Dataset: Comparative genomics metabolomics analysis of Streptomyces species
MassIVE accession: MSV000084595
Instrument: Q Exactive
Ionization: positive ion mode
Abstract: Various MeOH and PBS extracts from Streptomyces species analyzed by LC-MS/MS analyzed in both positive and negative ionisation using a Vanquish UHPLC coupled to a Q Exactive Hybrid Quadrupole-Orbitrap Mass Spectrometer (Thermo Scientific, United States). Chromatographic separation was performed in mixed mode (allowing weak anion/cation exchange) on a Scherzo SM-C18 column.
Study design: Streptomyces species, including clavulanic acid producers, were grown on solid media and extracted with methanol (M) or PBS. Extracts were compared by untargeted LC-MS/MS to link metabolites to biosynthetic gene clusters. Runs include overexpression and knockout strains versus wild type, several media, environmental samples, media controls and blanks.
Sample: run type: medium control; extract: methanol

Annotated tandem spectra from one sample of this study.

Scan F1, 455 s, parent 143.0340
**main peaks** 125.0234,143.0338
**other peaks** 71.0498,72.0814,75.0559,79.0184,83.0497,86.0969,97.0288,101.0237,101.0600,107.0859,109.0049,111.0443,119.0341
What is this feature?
Best formula C6H6O4 as [M+H]+; not identified further.
Peak assignments: 71.0498: C4H7O+ (loss of C2O3); 79.0184: C5H3O+ (loss of CH2O2 + H2O); 97.0288: C5H5O2+ (loss of CH2O2); 101.0237: C4H5O3+ (loss of C2H2O); 125.0234: C6H5O3+ (loss of H2O); 143.0338: C6H7O4+ (precursor)

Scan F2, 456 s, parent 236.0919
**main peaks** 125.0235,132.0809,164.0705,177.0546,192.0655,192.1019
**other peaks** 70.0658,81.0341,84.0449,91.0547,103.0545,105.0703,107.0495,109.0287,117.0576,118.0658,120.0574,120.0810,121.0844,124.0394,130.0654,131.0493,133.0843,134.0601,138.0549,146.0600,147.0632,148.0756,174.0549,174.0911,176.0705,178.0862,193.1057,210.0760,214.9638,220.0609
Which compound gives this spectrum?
Ion formula C12H14NO4+; adduct and structure open. Confidence 0.96.
Peak assignments: 70.0658: C4H8N+ (loss of C8H6O4); 81.0341: C5H5O+ (loss of C7H9NO3); 84.0449: C4H6NO+ (loss of C8H8O3); 91.0547: C7H7+ (loss of C5H7NO4); 103.0545: C8H7+ (loss of C4H7NO4); 105.0703: C8H9+ (loss of C4H5NO4); 107.0495: C7H7O+ (loss of C5H7NO3); 109.0287: C6H5O2+ (loss of C6H9NO2); 118.0658: C8H8N+ (loss of C4H6O4); 120.0810: C8H10N+ (loss of C4H4O4); 124.0394: C6H6NO2+ (loss of C6H8O2); 125.0235: C6H5O3+ (loss of C6H9NO); 130.0654: C9H8N+ (loss of C3H6O4); 131.0493: C9H7O+ (loss of C3H7NO3); 132.0809: C9H10N+ (loss of C3H4O4); 134.0601: C8H8NO+ (loss of C4H6O3); 138.0549: C7H8NO2+ (loss of C5H6O2); 146.0600: C9H8NO+ (loss of C3H6O3); 148.0756: C9H10NO+ (loss of C3H4O3); 164.0705: C9H10NO2+ (loss of C3H4O2); 174.0549: C10H8NO2+ (loss of C2H6O2); 174.0911: C11H12NO+ (loss of CH2O3); 176.0705: C10H10NO2+ (loss of C2H4O2); 177.0546: C10H9O3+ (loss of C2H5NO); 178.0862: C10H12NO2+ (loss of C2H2O2); 192.0655: C10H10NO3+ (loss of C2H4O); 192.1019: C11H14NO2+ (loss of CO2); 210.0760: C10H12NO4+ (loss of C2H2); 220.0609: C11H10NO4+ (loss of CH4)

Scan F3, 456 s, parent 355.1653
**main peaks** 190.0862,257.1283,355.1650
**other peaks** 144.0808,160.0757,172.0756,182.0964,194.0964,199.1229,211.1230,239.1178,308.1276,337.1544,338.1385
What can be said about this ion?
Ion C20H23N2O4+, likely [M+H]+ of C20H22N2O4; structure open. Confidence 0.92.
Ranked candidates for C20H22N2O4 [M+H]+: CC1=C(C=O)C2CC3NC(CC34C(=O)N(C)c3ccccc34)C2(O)CO1, p=0.07; CC(=O)C1=COCC2(O)C3CC4(C(=O)N(C)c5ccccc54)C(CC12)N3, p=0.03; something else, p=0.90
Peak assignments: 144.0808: C10H10N+; 172.0756: C11H10NO+ (loss of C9H13NO3); 190.0862: C11H12NO2+ (loss of C9H11NO2); 194.0964: C14H12N+ (loss of C6H11NO4); 199.1229: C13H15N2+ (loss of C7H8O4); 211.1230: C14H15N2+ (loss of C6H8O4); 239.1178: C15H15N2O+ (loss of C5H8O3); 257.1283: C15H17N2O2+ (loss of C5H6O2); 337.1544: C20H21N2O3+ (loss of H2O); 338.1385: C20H20NO4+ (loss of NH3); 355.1650: C20H23N2O4+ (precursor)

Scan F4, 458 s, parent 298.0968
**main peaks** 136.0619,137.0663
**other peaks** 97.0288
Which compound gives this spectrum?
Best structure, with high confidence: 5'-methylthioadenosine, CSCC1OC(n2cnc3c(N)ncnc32)C(O)C1O (C11H15N5O3S, [M+H]+). Likely class: 5'-deoxyribonucleosides. Confidence 0.90.
Ranked candidates for C11H15N5O3S [M+H]+: 5'-methylthioadenosine, CSCC1OC(n2cnc3c(N)ncnc32)C(O)C1O, p=0.90; something else, p=0.10
Peak assignments: 136.0619: C5H6N5+ protonated adenine

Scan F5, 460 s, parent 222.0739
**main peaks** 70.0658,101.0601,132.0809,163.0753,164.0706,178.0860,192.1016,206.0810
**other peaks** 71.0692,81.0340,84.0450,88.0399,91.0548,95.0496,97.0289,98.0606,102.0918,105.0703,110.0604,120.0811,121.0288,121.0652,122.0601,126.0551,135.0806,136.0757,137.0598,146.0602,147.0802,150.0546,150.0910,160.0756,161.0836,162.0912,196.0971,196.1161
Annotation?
Ion formula C9H13NNaO4+; adduct and structure open. Likely class: Carboxylic acids and derivatives. This ion alone may not settle the call. Confidence 0.93.
Peak assignments: 70.0658: C4H8N+ (loss of C5H5NaO4); 81.0340: C5H5O+ (loss of C4H8NNaO3); 84.0450: C4H6NO+ (loss of C5H7NaO3); 88.0399: C3H6NO2+ (loss of C6H7NaO2); 91.0548: C7H7+ (loss of C2H6NNaO4); 95.0496: C6H7O+ (loss of C3H6NNaO3); 97.0289: C5H5O2+ (loss of C4H8NNaO2); 98.0606: C5H8NO+ (loss of C4H5NaO3); 101.0601: C5H9O2+ (loss of C4H4NNaO2); 102.0918: C5H12NO+ (loss of C4HNaO3); 105.0703: C8H9+ (loss of CH4NNaO4); 110.0604: C6H8NO+ (loss of C3H5NaO3); 120.0811: C8H10N+ (loss of CH3NaO4); 121.0288: C7H5O2+ (loss of C2H8NNaO2); 121.0652: C8H9O+ (loss of CH4NNaO3); 122.0601: C7H8NO+ (loss of C2H5NaO3); 126.0551: C6H8NO2+ (loss of C3H5NaO2); 135.0806: C9H11O+ (loss of H2NNaO3); 136.0757: C8H10NO+ (loss of CH3NaO3); 137.0598: C8H9O2+ (loss of CH4NNaO2); 146.0602: C9H8NO+ (loss of H5NaO3); 150.0546: C8H8NO2+ (loss of CH5NaO2); 164.0706: C9H10NO2+ (loss of H3NaO2)

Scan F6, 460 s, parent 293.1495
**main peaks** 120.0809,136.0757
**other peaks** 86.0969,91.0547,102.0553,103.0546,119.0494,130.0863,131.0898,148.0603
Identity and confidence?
Ion formula C15H21N2O4+; adduct and structure open. Confidence 0.96.
Ranked candidates for C15H20N2O4 [M+H]+: NC(Cc1ccc(O)cc1)C(=O)NC1(C(=O)O)CCCC1, p=0.10; something else, p=0.90
Peak assignments: 86.0969: C5H12N+; 91.0547: C7H7+; 102.0553: C4H8NO2+ (loss of C11H13NO2); 119.0494: C8H7O+ (loss of C7H14N2O3); 120.0809: C8H10N+ (loss of C7H11NO4); 130.0863: C6H12NO2+ (loss of C9H9NO2); 136.0757: C8H10NO+ (loss of C7H11NO3); 148.0603: C5H10NO4+ (loss of C10H11N)

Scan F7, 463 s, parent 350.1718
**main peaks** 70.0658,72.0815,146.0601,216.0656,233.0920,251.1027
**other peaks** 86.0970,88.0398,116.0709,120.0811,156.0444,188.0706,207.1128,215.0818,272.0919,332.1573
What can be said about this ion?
Ion C17H24N3O5+, likely [M+H]+ of C17H23N3O5; structure open. Confidence 0.90.
Peak assignments: 70.0658: C4H8N+; 72.0815: C4H10N+; 86.0970: C5H12N+; 88.0398: C3H6NO2+; 116.0709: C5H10NO2+; 120.0811: C8H10N+; 146.0601: C9H8NO+; 156.0444: C10H6NO+ (loss of C7H18N2O4); 188.0706: C11H10NO2+ (loss of C6H14N2O3); 207.1128: C11H15N2O2+ (loss of C6H9NO3); 215.0818: C12H11N2O2+ (loss of C5H13NO3); 216.0656: C12H10NO3+ (loss of C5H14N2O2); 233.0920: C12H13N2O3+ (loss of C5H11NO2); 251.1027: C12H15N2O4+ (loss of C5H9NO)

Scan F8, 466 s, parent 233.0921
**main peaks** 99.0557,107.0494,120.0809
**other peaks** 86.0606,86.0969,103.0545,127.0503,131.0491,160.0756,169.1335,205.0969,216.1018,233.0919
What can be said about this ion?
Ion formula C12H13N2O3+; adduct and structure open. Confidence 0.98.
Peak assignments: 86.0606: C4H8NO+ (loss of C8H5NO2); 99.0557: C4H7N2O+ (loss of C8H6O2); 103.0545: C8H7+ (loss of C4H6N2O3); 107.0494: C7H7O+ (loss of C5H6N2O2); 120.0809: C8H10N+ (loss of C4H3NO3); 127.0503: C5H7N2O2+ (loss of C7H6O); 131.0491: C9H7O+ (loss of C3H6N2O2); 233.0919: C12H13N2O3+ (precursor)

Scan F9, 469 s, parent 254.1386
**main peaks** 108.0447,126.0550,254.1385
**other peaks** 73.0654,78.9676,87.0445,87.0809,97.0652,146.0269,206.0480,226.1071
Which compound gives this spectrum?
Ion formula C13H20NO4+; adduct and structure open. Confidence 0.99.
Peak assignments: 87.0445: C4H7O2+ (loss of C9H13NO2); 87.0809: C5H11O+ (loss of C8H9NO3); 97.0652: C6H9O+ (loss of C7H11NO3); 108.0447: C6H6NO+ (loss of C7H14O3); 126.0550: C6H8NO2+ (loss of C7H12O2); 226.1071: C11H16NO4+ (loss of C2H4); 254.1385: C13H20NO4+ (precursor)

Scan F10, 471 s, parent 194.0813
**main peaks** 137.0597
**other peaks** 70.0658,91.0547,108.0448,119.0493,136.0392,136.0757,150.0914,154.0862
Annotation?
Ion formula C10H12NO3+; adduct and structure open. Confidence 0.99.
Peak assignments: 70.0658: C4H8N+ (loss of C6H4O3); 91.0547: C7H7+ (loss of C3H5NO3); 119.0493: C8H7O+ (loss of C2H5NO2); 136.0757: C8H10NO+ (loss of C2H2O2); 137.0597: C8H9O2+ (loss of C2H3NO)

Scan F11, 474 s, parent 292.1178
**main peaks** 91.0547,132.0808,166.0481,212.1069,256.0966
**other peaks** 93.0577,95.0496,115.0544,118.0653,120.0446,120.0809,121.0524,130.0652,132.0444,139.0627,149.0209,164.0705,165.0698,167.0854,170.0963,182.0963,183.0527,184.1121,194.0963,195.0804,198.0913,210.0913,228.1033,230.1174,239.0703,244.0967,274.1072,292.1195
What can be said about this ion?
Ion C15H18NO5+, likely [M+H]+ of C15H17NO5; structure open. Confidence 0.95.
Peak assignments: 91.0547: C7H7+; 95.0496: C6H7O+ (loss of C9H11NO4); 115.0544: C9H7+ (loss of C6H11NO5); 118.0653: C8H8N+ (loss of C7H10O5); 120.0446: C7H6NO+ (loss of C8H12O4); 120.0809: C8H10N+ (loss of C7H8O5); 132.0444: C8H6NO+ (loss of C7H12O4); 132.0808: C9H10N+ (loss of C6H8O5); 164.0705: C9H10NO2+ (loss of C6H8O3); 165.0698: C13H9+ (loss of C2H9NO5); 167.0854: C13H11+ (loss of C2H7NO5); 170.0963: C12H12N+ (loss of C3H6O5); 182.0963: C13H12N+ (loss of C2H6O5); 184.1121: C13H14N+ (loss of C2H4O5); 195.0804: C14H11O+ (loss of CH7NO4); 198.0913: C13H12NO+ (loss of C2H6O4); 210.0913: C14H12NO+ (loss of CH6O4); 212.1069: C14H14NO+ (loss of CH4O4); 228.1033: C14H14NO2+ (loss of CH2O2 + H2O); 230.1174: C14H16NO2+ (loss of CH2O3); 239.0703: C15H11O3+ (loss of 2 H2O + NH3); 244.0967: C14H14NO3+ (loss of CH4O2); 256.0966: C15H14NO3+ (loss of 2 H2O); 274.1072: C15H16NO4+ (loss of H2O); 292.1195: C15H18NO5+ (precursor)

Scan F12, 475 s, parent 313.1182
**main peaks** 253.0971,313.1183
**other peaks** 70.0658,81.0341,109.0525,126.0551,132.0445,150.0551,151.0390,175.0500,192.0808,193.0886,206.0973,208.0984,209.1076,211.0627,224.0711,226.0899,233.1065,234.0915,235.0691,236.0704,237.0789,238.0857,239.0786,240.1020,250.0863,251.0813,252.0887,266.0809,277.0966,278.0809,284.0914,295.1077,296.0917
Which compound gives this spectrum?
Ion C17H17N2O4+, likely [M+H]+ of C17H16N2O4; structure open. Confidence 0.84.
Peak assignments: 132.0445: C8H6NO+ (loss of C9H11NO3); 175.0500: C9H7N2O2+ (loss of C8H10O2); 206.0973: C15H12N+ (loss of C2H5NO4); 209.1076: C14H13N2+ (loss of C3H4O4); 224.0711: C14H10NO2+ (loss of C3H7NO2); 250.0863: C16H12NO2+ (loss of CH5NO2); 251.0813: C15H11N2O2+ (loss of C2H6O2); 253.0971: C15H13N2O2+ (loss of C2H4O2); 266.0809: C16H12NO3+ (loss of CH5NO); 278.0809: C17H12NO3+ (loss of H2O + NH3); 295.1077: C17H15N2O3+ (loss of H2O); 296.0917: C17H14NO4+ (loss of NH3); 313.1183: C17H17N2O4+ (precursor)

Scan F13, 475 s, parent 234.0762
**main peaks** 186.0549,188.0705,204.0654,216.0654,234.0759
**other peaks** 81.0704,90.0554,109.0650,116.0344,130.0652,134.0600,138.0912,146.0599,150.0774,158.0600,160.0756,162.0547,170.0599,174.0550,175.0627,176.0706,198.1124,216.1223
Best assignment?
Ion formula C12H12NO4+; adduct and structure open. Confidence 0.99.
Peak assignments: 81.0704: C6H9+ (loss of C6H3NO4); 109.0650: C7H9O+ (loss of C5H3NO3); 134.0600: C8H8NO+ (loss of C4H4O3); 146.0599: C9H8NO+ (loss of C3H4O3); 158.0600: C10H8NO+ (loss of C2H4O3); 160.0756: C10H10NO+ (loss of C2H2O3); 170.0599: C11H8NO+ (loss of CH2O2 + H2O); 174.0550: C10H8NO2+ (loss of C2H4O2); 176.0706: C10H10NO2+ (loss of C2H2O2); 186.0549: C11H8NO2+ (loss of CH4O2); 188.0705: C11H10NO2+ (loss of CH2O2); 204.0654: C11H10NO3+ (loss of CH2O); 216.0654: C12H10NO3+ (loss of H2O); 234.0759: C12H12NO4+ (precursor)

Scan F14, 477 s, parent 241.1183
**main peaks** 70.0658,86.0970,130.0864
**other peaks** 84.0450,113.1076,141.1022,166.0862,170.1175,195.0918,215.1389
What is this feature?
Ion formula C11H17N2O4+; adduct and structure open. Confidence 0.99.
Peak assignments: 70.0658: C4H8N+ (loss of C7H9NO4); 84.0450: C4H6NO+ (loss of C7H11NO3); 86.0970: C5H12N+ (loss of C6H5NO4); 130.0864: C6H12NO2+ (loss of C5H5NO2); 141.1022: C7H13N2O+ (loss of C4H4O3); 166.0862: C9H12NO2+ (loss of C2H5NO2); 170.1175: C9H16NO2+ (loss of C2HNO2)

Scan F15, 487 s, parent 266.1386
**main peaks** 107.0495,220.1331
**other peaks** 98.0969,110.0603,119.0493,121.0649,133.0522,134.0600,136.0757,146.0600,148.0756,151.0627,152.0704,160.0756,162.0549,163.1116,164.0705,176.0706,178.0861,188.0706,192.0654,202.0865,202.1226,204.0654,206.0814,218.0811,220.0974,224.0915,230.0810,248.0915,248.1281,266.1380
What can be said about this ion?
Ion formula C14H20NO4+; adduct and structure open. Likely class: Organooxygen compounds. Confidence 1.00.
Peak assignments: 107.0495: C7H7O+ (loss of C7H13NO3); 110.0603: C6H8NO+ (loss of C8H12O3); 119.0493: C8H7O+ (loss of C6H13NO3); 134.0600: C8H8NO+ (loss of C6H12O3); 136.0757: C8H10NO+ (loss of C6H10O3); 146.0600: C9H8NO+ (loss of C5H12O3); 148.0756: C9H10NO+ (loss of C5H10O3); 152.0704: C8H10NO2+ (loss of C6H10O2); 160.0756: C10H10NO+ (loss of C4H10O3); 162.0549: C9H8NO2+ (loss of C5H12O2); 163.1116: C11H15O+ (loss of C3H5NO3); 164.0705: C9H10NO2+ (loss of C5H10O2); 176.0706: C10H10NO2+ (loss of C4H10O2); 188.0706: C11H10NO2+ (loss of C3H10O2); 192.0654: C10H10NO3+ (loss of C4H10O); 202.1226: C13H16NO+ (loss of CH2O2 + H2O); 204.0654: C11H10NO3+ (loss of C3H10O); 206.0814: C11H12NO3+ (loss of C3H8O); 220.1331: C13H18NO2+ (loss of CH2O2); 224.0915: C11H14NO4+ (loss of C3H6); 248.1281: C14H18NO3+ (loss of H2O); 266.1380: C14H20NO4+ (precursor)

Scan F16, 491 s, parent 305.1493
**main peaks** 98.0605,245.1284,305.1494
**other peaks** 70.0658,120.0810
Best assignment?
Ion formula C16H21N2O4+; adduct and structure open. Likely class: Carboxylic acids and derivatives. Confidence 1.00.
Peak assignments: 70.0658: C4H8N+; 98.0605: C5H8NO+; 120.0810: C8H10N+ (loss of C8H11NO4); 245.1284: C14H17N2O2+ (loss of C2H4O2); 305.1494: C16H21N2O4+ (precursor)

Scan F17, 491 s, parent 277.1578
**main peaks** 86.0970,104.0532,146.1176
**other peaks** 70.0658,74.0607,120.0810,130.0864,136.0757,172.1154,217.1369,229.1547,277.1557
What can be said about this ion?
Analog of Met-Leu (CSCCC(N)C(=O)NC(CC(C)C)C(=O)O); mass difference +14.0157, +CH2. That gives C12H24N2O3S ([M+H]+). The formula is firmer than the structure.
Peak assignments: 70.0658: C4H8N+; 74.0607: C3H8NO+; 86.0970: C5H12N+ (loss of C7H13NO3S); 104.0532: C4H10NS+ (loss of C8H15NO3); 120.0810: C8H10N+ (loss of C4H15NO3S); 130.0864: C6H12NO2+ (loss of C6H13NOS); 146.1176: C7H16NO2+ (loss of C5H9NOS); 172.1154: C9H18NS+ (loss of C3H7NO3); 217.1369: C10H21N2OS+ (loss of C2H4O2); 229.1547: C11H21N2O3+ (loss of CH4S); 277.1557: C12H25N2O3S+ (precursor)

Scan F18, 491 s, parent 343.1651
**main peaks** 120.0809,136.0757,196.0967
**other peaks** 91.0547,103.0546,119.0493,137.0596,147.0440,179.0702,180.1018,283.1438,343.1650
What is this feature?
Ion C19H23N2O4+, likely [M+H]+ of C19H22N2O4; structure open. Likely class: Carboxylic acids and derivatives. Confidence 0.98.
Ranked candidates for C19H22N2O4 [M+H]+: COC(=O)C(Cc1ccc(O)cc1)NC(=O)C(N)Cc1ccccc1 (in silico), p=0.19; something else, p=0.81
Peak assignments: 91.0547: C7H7+; 119.0493: C8H7O+; 120.0809: C8H10N+; 136.0757: C8H10NO+; 137.0596: C8H9O2+; 179.0702: C10H11O3+ (loss of C9H12N2O); 180.1018: C10H14NO2+ (loss of C9H9NO2); 196.0967: C10H14NO3+ (loss of C9H9NO); 343.1650: C19H23N2O4+ (precursor)
